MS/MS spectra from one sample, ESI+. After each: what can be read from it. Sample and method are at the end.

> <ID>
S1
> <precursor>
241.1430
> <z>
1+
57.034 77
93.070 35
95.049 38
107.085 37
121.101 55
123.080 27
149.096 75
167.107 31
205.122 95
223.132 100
Likely formula C13H20O4 ([M+H]+, ion C13H21O4+). Retention time: 312 s.
Peak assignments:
m/z 223.132 C13H19O3+ (H2O lost)
m/z 205.122 C13H17O2+ (2 H2O lost)
m/z 167.107 C10H15O2+ (C3H6O2 lost)
m/z 149.096 C10H13O+ (C3H8O3 lost)
m/z 123.080 C8H11O+
m/z 121.101 C9H13+
m/z 107.085 C8H11+
m/z 95.049 C6H7O+
m/z 93.070 C7H9+
m/z 57.034 C3H5O+

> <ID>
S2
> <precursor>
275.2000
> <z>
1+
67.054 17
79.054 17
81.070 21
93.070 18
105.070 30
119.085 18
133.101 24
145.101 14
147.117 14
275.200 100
Ion formula C18H27O2+; adduct and structure open. Class: Fatty Acyls. May be an in-source fragment. Retention time: 314 s.
Peak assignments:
m/z 275.200 C18H27O2+ precursor
m/z 147.117 C11H15+
m/z 145.101 C11H13+
m/z 133.101 C10H13+
m/z 119.085 C9H11+
m/z 105.070 C8H9+
m/z 93.070 C7H9+
m/z 81.070 C6H9+
m/z 79.054 C6H7+
m/z 67.054 C5H7+

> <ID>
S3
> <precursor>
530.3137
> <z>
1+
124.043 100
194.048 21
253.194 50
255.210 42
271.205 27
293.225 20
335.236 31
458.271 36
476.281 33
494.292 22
Likely formula C27H47NO7S ([M+H]+, ion C27H48NO7S+). Class: Steroids and steroid derivatives. Retention time: 313 s.
Peak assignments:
m/z 494.292 C27H44NO5S+ (2 H2O lost)
m/z 476.281 C27H42NO4S+ (3 H2O lost)
m/z 458.271 C27H40NO3S+ (H8O4 lost)
m/z 335.236 C24H31O+
m/z 271.205 C19H27O+
m/z 255.210 C19H27+
m/z 253.194 C19H25+
m/z 194.048 C6H12NO4S+
m/z 124.043 C3H10NO2S+

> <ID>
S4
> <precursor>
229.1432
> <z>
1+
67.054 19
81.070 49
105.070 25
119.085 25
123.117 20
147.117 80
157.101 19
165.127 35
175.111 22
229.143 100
Lipid FA 12:2;O2 (C12H20O4, [M+H]+), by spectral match. Only the carbons, unsaturation and extra oxygens of the chain are known. Retention time: 308 s.
Peak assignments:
m/z 229.143 C12H21O4+ precursor
m/z 175.111 C12H15O+ (3 H2O lost)
m/z 165.127 C11H17O+ (CH2O2 + H2O lost)
m/z 157.101 C12H13+ (H8O4 lost)
m/z 147.117 C11H15+ (CH6O4 lost)
m/z 123.117 C9H15+
m/z 119.085 C9H11+
m/z 105.070 C8H9+
m/z 81.070 C6H9+
m/z 67.054 C5H7+

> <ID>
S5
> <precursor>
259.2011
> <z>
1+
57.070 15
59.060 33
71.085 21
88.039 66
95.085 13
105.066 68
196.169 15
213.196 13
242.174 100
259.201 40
Level 3: related to the [M+H]+ ion of Asn-C10:0, CCCCCCCCCC(=O)NC(CC(N)=O)C(=O)O, with -CO (-27.9949 Da). (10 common, 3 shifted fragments) So [M+H]+ of C13H26N2O3. Treat the relationship as a lead only. Retention time: 312 s.
Peak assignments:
m/z 259.201 C13H27N2O3+ precursor
m/z 242.174 C13H24NO3+ (NH3 lost)
m/z 105.066 C3H9N2O2+
m/z 95.085 C7H11+
m/z 88.039 C3H6NO2+
m/z 71.085 C5H11+
m/z 59.060 C2H7N2+
m/z 57.070 C4H9+

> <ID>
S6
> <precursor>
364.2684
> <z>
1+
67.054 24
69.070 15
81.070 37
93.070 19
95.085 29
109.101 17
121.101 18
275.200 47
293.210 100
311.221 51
Likely formula C18H34O6 ([M+NH4]+, ion C18H38NO6+). Retention time: 314 s.
Peak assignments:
m/z 311.221 C18H31O4+ (2 H2O + NH3 lost)
m/z 293.210 C18H29O3+ (H9NO3 lost)
m/z 275.200 C18H27O2+ (H11NO4 lost)
m/z 121.101 C9H13+
m/z 109.101 C8H13+
m/z 95.085 C7H11+
m/z 93.070 C7H9+
m/z 81.070 C6H9+
m/z 69.070 C5H9+
m/z 67.054 C5H7+
Candidates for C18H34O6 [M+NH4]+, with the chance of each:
Phloionic acid, O=C(O)CCCCCCCC(O)C(O)CCCCCCCC(=O)O (46%)
something else (54%)

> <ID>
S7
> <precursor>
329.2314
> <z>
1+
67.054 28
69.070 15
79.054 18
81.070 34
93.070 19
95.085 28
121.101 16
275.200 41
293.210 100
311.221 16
Ion formula C18H33O5+; adduct and structure open. Retention time: 314 s.
Peak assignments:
m/z 311.221 C18H31O4+ (H2O lost)
m/z 293.210 C18H29O3+ (2 H2O lost)
m/z 275.200 C18H27O2+ (3 H2O lost)
m/z 121.101 C9H13+
m/z 95.085 C7H11+
m/z 93.070 C7H9+
m/z 81.070 C6H9+
m/z 79.054 C6H7+
m/z 69.070 C5H9+
m/z 67.054 C5H7+

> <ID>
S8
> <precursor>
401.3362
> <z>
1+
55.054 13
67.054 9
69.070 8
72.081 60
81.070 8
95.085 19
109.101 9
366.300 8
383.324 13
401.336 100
Likely formula C22H44N2O4 ([M+H]+, ion C22H45N2O4+). Retention time: 310 s.
Peak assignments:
m/z 401.336 C22H45N2O4+ precursor
m/z 366.300 C22H40NO3+ (H2O + NH3 lost)
m/z 109.101 C8H13+
m/z 95.085 C7H11+
m/z 81.070 C6H9+
m/z 72.081 C4H10N+
m/z 69.070 C5H9+
m/z 67.054 C5H7+
m/z 55.054 C4H7+

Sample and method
Sample origin: Mus musculus
Acquired on: Q Exactive
Preparation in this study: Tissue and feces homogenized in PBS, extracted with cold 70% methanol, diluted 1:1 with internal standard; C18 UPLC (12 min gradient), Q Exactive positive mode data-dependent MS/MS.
Material: feces
Genotype: Baat knockout
Extract: 70% methanol
Data set: BAAT knockout mouse metabolome
